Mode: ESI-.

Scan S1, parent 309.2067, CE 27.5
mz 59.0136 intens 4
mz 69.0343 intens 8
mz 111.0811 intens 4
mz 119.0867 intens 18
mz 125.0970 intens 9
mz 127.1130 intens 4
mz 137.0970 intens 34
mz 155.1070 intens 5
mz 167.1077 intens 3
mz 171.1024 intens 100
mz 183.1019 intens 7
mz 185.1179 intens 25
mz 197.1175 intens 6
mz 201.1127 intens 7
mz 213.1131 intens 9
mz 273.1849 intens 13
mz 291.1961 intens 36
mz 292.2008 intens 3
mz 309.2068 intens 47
Composition C18H29O4-; not identified further. Confidence 1.00.
Fragment ions: 69.0343: C4H5O-; 119.0867: C9H11-; 125.0970: C8H13O-; 127.1130: C8H15O-; 137.0970: C9H13O-; 171.1024: C9H15O3-; 185.1179: C10H17O3-; 213.1131: C11H17O4-; 309.2068: C18H29O4- precursor

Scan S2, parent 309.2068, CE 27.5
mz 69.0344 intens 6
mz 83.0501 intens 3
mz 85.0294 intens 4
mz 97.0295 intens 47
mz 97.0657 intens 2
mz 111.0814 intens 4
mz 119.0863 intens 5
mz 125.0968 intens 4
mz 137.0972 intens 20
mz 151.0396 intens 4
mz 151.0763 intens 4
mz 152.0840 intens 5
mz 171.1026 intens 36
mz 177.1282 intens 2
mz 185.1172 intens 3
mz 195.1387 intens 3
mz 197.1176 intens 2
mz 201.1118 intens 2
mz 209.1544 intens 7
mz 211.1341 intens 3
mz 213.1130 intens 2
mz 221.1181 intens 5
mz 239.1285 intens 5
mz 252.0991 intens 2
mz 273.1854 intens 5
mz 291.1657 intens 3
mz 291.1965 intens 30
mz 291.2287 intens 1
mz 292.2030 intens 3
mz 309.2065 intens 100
Composition C18H29O4-; not identified further. Confidence 1.00.
Fragment ions: 69.0344: C4H5O-; 83.0501: C5H7O-; 85.0294: C4H5O2-; 97.0295: C5H5O2-; 111.0814: C7H11O-; 119.0863: C9H11-; 125.0968: C8H13O-; 137.0972: C9H13O-; 151.0396: C8H7O3-; 151.0763: C9H11O2-; 152.0840: C9H12O2-•; 171.1026: C9H15O3-; 195.1387: C12H19O2-; 209.1544: C13H21O2-; 211.1341: C12H19O3-; 221.1181: C13H17O3-; 291.1965: C18H27O3-; 309.2065: C18H29O4- precursor

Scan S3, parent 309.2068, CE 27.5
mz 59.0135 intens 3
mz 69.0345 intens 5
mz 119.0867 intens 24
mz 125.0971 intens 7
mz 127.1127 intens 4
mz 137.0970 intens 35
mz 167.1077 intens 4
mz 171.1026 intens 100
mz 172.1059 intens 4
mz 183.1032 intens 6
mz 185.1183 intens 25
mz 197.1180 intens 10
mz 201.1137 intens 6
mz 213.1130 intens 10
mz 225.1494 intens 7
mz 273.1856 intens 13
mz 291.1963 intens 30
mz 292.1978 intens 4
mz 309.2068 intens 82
Composition C18H29O4-; not identified further. Likely class: Fatty Acyls. Confidence 1.00.
Fragment ions: 69.0345: C4H5O-; 119.0867: C9H11-; 125.0971: C8H13O-; 127.1127: C8H15O-; 137.0970: C9H13O-; 167.1077: C10H15O2-; 171.1026: C9H15O3-; 183.1032: C10H15O3-; 185.1183: C10H17O3-; 197.1180: C11H17O3-; 201.1137: C10H17O4-; 213.1130: C11H17O4-; 225.1494: C13H21O3-; 291.1963: C18H27O3-; 309.2068: C18H29O4- precursor

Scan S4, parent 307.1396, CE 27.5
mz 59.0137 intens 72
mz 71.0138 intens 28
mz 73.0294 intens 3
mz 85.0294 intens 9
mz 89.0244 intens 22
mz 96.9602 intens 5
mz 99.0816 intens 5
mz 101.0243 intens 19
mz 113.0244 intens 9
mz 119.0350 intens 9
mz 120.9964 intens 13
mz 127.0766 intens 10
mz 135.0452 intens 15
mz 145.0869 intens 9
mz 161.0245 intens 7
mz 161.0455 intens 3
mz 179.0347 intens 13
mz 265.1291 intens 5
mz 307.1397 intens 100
Composition C13H23O8-; not identified further. Confidence 1.00.
Fragment ions: 59.0137: C2H3O2-; 71.0138: C3H3O2-; 85.0294: C4H5O2-; 89.0244: C3H5O3-; 99.0816: C6H11O-; 101.0243: C4H5O3-; 113.0244: C5H5O3-; 119.0350: C4H7O4-; 127.0766: C7H11O2-; 135.0452: C8H7O2-; 145.0869: C7H13O3-; 161.0245: C9H5O3-; 161.0455: C6H9O5-; 265.1291: C11H21O7-; 307.1397: C13H23O8- precursor

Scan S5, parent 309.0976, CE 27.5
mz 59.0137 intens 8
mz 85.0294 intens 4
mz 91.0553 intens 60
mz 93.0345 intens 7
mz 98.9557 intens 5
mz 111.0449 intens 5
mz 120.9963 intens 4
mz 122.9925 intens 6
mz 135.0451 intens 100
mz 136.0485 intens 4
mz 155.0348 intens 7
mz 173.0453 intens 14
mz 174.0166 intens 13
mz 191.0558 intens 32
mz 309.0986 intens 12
Ion C15H17O7-, likely [M-H]- of C15H18O7; structure open. Confidence 0.99.
Fragment ions: 59.0137: C2H3O2-; 85.0294: C4H5O2-; 91.0553: C7H7-; 93.0345: C6H5O-; 111.0449: C6H7O2-; 135.0451: C8H7O2-; 155.0348: C7H7O4-; 173.0453: C7H9O5-; 174.0166: C6H6O6-•; 191.0558: C7H11O6-; 309.0986: C15H17O7- precursor
Ranked candidates for C15H18O7 [M-H]-: O=C(Cc1ccccc1)OC1CC(O)(C(=O)O)CC(O)C1O (in silico) (0.21); something else (0.79)

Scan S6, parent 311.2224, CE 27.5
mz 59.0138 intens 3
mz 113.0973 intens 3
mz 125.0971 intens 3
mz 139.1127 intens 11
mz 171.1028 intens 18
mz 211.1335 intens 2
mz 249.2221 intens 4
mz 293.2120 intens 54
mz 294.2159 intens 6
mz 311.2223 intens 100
Composition C18H31O4-; not identified further. Confidence 1.00.
Fragment ions: 59.0138: C2H3O2-; 113.0973: C7H13O-; 125.0971: C8H13O-; 139.1127: C9H15O-; 171.1028: C9H15O3-; 249.2221: C17H29O-; 293.2120: C18H29O3-; 311.2223: C18H31O4- precursor

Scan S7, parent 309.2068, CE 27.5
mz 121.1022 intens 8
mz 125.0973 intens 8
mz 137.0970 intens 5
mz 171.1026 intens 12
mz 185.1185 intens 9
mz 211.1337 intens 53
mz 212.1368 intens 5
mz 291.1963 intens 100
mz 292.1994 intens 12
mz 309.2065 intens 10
Composition C18H29O4-; not identified further. Confidence 1.00.
Fragment ions: 121.1022: C9H13-; 125.0973: C8H13O-; 137.0970: C9H13O-; 171.1026: C9H15O3-; 185.1185: C10H17O3-; 211.1337: C12H19O3-; 291.1963: C18H27O3-; 309.2065: C18H29O4- precursor

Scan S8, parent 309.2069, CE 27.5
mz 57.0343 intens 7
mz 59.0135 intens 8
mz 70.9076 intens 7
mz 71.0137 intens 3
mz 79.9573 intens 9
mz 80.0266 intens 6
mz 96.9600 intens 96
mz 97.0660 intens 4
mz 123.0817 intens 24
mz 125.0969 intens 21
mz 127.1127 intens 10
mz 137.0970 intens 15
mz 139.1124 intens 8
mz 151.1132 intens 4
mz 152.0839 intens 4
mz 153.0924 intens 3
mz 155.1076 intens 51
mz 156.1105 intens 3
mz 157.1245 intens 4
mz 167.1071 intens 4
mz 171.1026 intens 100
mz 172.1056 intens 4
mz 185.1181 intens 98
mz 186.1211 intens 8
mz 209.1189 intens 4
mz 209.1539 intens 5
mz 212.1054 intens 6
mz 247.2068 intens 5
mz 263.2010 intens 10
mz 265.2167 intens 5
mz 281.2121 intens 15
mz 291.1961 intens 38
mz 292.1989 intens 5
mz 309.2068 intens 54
Composition C18H29O4-; not identified further. Confidence 1.00.
Fragment ions: 57.0343: C3H5O-; 59.0135: C2H3O2-; 97.0660: C6H9O-; 123.0817: C8H11O-; 125.0969: C8H13O-; 127.1127: C8H15O-; 137.0970: C9H13O-; 139.1124: C9H15O-; 155.1076: C9H15O2-; 171.1026: C9H15O3-; 185.1181: C10H17O3-; 247.2068: C17H27O-; 281.2121: C17H29O3-; 309.2068: C18H29O4- precursor

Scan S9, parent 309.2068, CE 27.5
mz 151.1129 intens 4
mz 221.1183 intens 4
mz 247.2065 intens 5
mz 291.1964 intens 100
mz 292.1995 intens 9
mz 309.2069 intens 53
Composition C18H29O4-; not identified further. Likely class: Fatty Acyls. Confidence 1.00.
Fragment ions: 151.1129: C10H15O-; 247.2065: C17H27O-; 291.1964: C18H27O3-; 309.2069: C18H29O4- precursor

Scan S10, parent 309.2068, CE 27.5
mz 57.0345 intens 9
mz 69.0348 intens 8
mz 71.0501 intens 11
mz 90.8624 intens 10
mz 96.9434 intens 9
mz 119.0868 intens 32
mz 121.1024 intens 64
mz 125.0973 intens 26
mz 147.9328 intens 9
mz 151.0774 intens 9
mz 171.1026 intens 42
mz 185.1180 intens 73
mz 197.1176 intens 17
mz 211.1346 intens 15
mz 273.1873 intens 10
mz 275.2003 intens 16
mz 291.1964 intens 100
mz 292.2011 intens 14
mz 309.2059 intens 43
Composition C18H29O4-; not identified further. Likely class: Fatty Acyls. Confidence 1.00.
Fragment ions: 57.0345: C3H5O-; 69.0348: C4H5O-; 71.0501: C4H7O-; 119.0868: C9H11-; 121.1024: C9H13-; 125.0973: C8H13O-; 151.0774: C9H11O2-; 171.1026: C9H15O3-; 185.1180: C10H17O3-; 211.1346: C12H19O3-; 273.1873: C18H25O2-; 291.1964: C18H27O3-; 309.2059: C18H29O4- precursor

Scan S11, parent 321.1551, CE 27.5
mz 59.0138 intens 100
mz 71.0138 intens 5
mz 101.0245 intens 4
Ion C14H25O8-, likely [M-H]- of C14H26O8; structure open. Confidence 0.71.
Fragment ions: 59.0138: C2H3O2-; 71.0138: C3H3O2-

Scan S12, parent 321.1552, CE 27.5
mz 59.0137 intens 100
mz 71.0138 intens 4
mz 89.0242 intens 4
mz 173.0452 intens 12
Ion C14H25O8-, likely [M-H]- of C14H26O8; structure open. Confidence 0.70.
Fragment ions: 59.0137: C2H3O2-; 71.0138: C3H3O2-; 89.0242: C3H5O3-; 173.0452: C7H9O5-

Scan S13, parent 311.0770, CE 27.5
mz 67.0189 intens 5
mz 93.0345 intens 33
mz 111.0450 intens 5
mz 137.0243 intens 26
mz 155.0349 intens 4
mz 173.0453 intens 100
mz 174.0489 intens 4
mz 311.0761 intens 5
Composition C14H15O8-; not identified further. Confidence 1.00.
Fragment ions: 67.0189: C4H3O-; 93.0345: C6H5O-; 111.0450: C6H7O2-; 137.0243: C7H5O3-; 173.0453: C7H9O5-; 311.0761: C14H15O8- precursor

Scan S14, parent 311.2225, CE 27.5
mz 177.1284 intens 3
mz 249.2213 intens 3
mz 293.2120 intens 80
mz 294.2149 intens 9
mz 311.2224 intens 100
Composition C18H31O4-; not identified further. Confidence 1.00.
Fragment ions: 293.2120: C18H29O3-; 311.2224: C18H31O4- precursor

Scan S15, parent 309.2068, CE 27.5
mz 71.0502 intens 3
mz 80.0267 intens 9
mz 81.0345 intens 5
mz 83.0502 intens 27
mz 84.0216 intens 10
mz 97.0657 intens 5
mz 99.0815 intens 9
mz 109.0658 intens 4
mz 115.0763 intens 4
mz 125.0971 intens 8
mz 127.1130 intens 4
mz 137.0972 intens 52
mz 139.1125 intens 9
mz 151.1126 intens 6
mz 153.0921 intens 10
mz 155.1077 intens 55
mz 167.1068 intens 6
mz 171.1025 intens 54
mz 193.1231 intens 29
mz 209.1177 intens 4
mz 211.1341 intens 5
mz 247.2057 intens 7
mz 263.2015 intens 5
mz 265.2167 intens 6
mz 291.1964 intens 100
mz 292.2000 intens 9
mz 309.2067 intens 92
Composition C18H29O4-; not identified further. Confidence 1.00.
Fragment ions: 81.0345: C5H5O-; 83.0502: C5H7O-; 97.0657: C6H9O-; 99.0815: C6H11O-; 109.0658: C7H9O-; 115.0763: C6H11O2-; 125.0971: C8H13O-; 137.0972: C9H13O-; 139.1125: C9H15O-; 151.1126: C10H15O-; 153.0921: C9H13O2-; 155.1077: C9H15O2-; 171.1025: C9H15O3-; 193.1231: C12H17O2-; 211.1341: C12H19O3-; 263.2015: C17H27O2-; 291.1964: C18H27O3-; 309.2067: C18H29O4- precursor

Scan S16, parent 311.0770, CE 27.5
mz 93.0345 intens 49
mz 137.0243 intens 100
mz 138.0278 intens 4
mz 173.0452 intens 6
Ion C14H15O8-, likely [M-H]- of C14H16O8; structure open. Confidence 1.00.
Fragment ions: 93.0345: C6H5O-; 137.0243: C7H5O3-; 173.0452: C7H9O5-
Ranked candidates for C14H16O8 [M-H]-: O=C(OC1CC(O)(C(=O)O)CC(O)C1O)c1ccc(O)cc1 (0.28); O=C(C=Cc1ccco1)OC1(C(=O)O)CC(O)C(O)C(O)C1 (0.05); something else (0.67)

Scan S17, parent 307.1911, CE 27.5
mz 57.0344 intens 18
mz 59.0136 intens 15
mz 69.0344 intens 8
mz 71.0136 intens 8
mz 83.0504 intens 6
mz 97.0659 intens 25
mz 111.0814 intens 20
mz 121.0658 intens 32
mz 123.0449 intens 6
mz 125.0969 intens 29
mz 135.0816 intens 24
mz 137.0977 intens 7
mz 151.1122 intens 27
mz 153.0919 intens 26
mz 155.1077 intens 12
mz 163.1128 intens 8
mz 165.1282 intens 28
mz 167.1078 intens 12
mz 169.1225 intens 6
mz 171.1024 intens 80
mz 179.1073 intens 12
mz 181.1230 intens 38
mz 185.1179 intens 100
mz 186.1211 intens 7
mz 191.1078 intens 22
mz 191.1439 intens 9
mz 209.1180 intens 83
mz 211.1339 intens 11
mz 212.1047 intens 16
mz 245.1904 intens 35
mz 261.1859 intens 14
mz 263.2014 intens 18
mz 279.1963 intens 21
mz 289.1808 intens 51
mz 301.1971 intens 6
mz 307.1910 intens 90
Composition C18H27O4-; not identified further. Confidence 1.00.
Fragment ions: 57.0344: C3H5O-; 59.0136: C2H3O2-; 69.0344: C4H5O-; 71.0136: C3H3O2-; 83.0504: C5H7O-; 97.0659: C6H9O-; 111.0814: C7H11O-; 121.0658: C8H9O-; 123.0449: C7H7O2-; 125.0969: C8H13O-; 135.0816: C9H11O-; 137.0977: C9H13O-; 151.1122: C10H15O-; 153.0919: C9H13O2-; 155.1077: C9H15O2-; 163.1128: C11H15O-; 165.1282: C11H17O-; 167.1078: C10H15O2-; 171.1024: C9H15O3-; 179.1073: C11H15O2-; 181.1230: C11H17O2-; 185.1179: C10H17O3-; 191.1078: C12H15O2-; 191.1439: C13H19O-; 209.1180: C12H17O3-; 211.1339: C12H19O3-; 261.1859: C17H25O2-; 263.2014: C17H27O2-; 279.1963: C17H27O3-; 289.1808: C18H25O3-; 307.1910: C18H27O4- precursor

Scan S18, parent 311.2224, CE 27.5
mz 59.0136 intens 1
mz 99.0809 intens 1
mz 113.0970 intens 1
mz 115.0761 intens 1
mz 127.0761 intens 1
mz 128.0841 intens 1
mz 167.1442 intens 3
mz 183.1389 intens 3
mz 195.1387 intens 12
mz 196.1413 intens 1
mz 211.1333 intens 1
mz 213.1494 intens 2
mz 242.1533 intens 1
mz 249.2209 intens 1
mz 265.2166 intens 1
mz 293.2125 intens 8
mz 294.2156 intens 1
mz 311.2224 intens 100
Composition C18H31O4-; not identified further. Likely class: Fatty Acyls. Confidence 1.00.
Fragment ions: 59.0136: C2H3O2-; 99.0809: C6H11O-; 113.0970: C7H13O-; 115.0761: C6H11O2-; 127.0761: C7H11O2-; 167.1442: C11H19O-; 183.1389: C11H19O2-; 195.1387: C12H19O2-; 213.1494: C12H21O3-; 293.2125: C18H29O3-; 311.2224: C18H31O4- precursor

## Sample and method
Source given for the study: Calystegia hederacea
Mass spectrometer: Q Exactive
Dataset: Reference metabolome of Calystegia hederacea, several tissues, redundant spectra removed
